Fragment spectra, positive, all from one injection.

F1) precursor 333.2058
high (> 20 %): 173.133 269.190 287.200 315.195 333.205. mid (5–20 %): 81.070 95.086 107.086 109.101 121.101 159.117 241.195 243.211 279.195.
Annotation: Likely formula C20H28O4 ([M+H]+, ion C20H29O4+). Confidence 0.90. Retention 4.3 min.
Fragment ions: 81.070: C6H9+; 95.086: C7H11+; 107.086: C8H11+; 109.101: C8H13+; 159.117: C12H15+; 173.133: C13H17+; 241.195: C18H25+ (C2H4O4 lost); 243.211: C18H27+ (C2H2O4 lost); 269.190: C19H25O+ (CH2O2 + H2O lost); 279.195: C17H27O3+ (C3H2O lost); 287.200: C19H27O2+ (CH2O2 lost); 315.195: C20H27O3+ (H2O lost); 333.205: C20H29O4+ precursor
Candidates for C20H28O4 [M+H]+, with the chance of each: Gibberellin A12, C=C1CC23CC1CCC2C1(C)CCCC(C)(C(=O)O)C1C3C(=O)O: 21%; none of these: 79%

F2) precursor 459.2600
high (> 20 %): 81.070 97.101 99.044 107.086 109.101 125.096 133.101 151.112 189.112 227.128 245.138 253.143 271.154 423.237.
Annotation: The ion is C23H39O9+. Confidence 0.96. Retention 4.3 min.
Fragment ions: 81.070: C6H9+; 97.101: C7H13+; 99.044: C5H7O2+; 107.086: C8H11+; 109.101: C8H13+; 151.112: C10H15O+; 189.112: C9H17O4+; 227.128: C12H19O4+; 245.138: C12H21O5+; 253.143: C14H21O4+; 271.154: C14H23O5+; 423.237: C23H35O7+ (2 H2O lost)

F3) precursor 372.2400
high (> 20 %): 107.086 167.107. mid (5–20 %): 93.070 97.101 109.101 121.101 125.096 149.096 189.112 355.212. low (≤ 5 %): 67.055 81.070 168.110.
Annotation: Likely formula C19H30O6 ([M+NH4]+, ion C19H34NO6+). Confidence 0.93. Retention 4.3 min.
Fragment ions: 93.070: C7H9+; 97.101: C7H13+; 107.086: C8H11+; 109.101: C8H13+; 149.096: C10H13O+; 167.107: C10H15O2+; 189.112: C9H17O4+; 355.212: C19H31O6+ (NH3 lost)

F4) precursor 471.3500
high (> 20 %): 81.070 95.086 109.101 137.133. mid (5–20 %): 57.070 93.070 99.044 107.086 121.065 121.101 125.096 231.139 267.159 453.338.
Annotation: The ion is C30H47O4+. Another ion of the same compound would help confirm this. Confidence 0.92. Retention 4.3 min.
Fragment ions: 57.070: C4H9+; 81.070: C6H9+; 93.070: C7H9+; 95.086: C7H11+; 99.044: C5H7O2+; 107.086: C8H11+; 109.101: C8H13+; 121.065: C8H9O+; 137.133: C10H17+; 231.139: C15H19O2+; 267.159: C15H23O4+; 453.338: C30H45O3+ (H2O lost)

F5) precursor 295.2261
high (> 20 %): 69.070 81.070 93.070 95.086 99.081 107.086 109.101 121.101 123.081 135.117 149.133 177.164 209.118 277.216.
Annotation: Likely formula C18H30O3 ([M+H]+, ion C18H31O3+). Confidence 0.93. Retention 4.3 min.
Fragment ions: 69.070: C5H9+; 81.070: C6H9+; 93.070: C7H9+; 95.086: C7H11+; 99.081: C6H11O+; 107.086: C8H11+; 109.101: C8H13+; 135.117: C10H15+; 149.133: C11H17+; 177.164: C13H21+; 209.118: C12H17O3+ (C6H14 lost); 277.216: C18H29O2+ (H2O lost)

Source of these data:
Organism: Homo sapiens
Acquired on: Q Exactive
Preparation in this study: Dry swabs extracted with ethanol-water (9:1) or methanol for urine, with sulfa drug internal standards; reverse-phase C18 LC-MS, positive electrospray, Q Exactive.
Material: oral cavity
Extract: ethanol-water (9:1)
Method: C18 positive ESI, Q Exactive
Clinical group: healthy
Title: Amerindians UrbanizationGradient
Tags: feces, urine, skin, urban
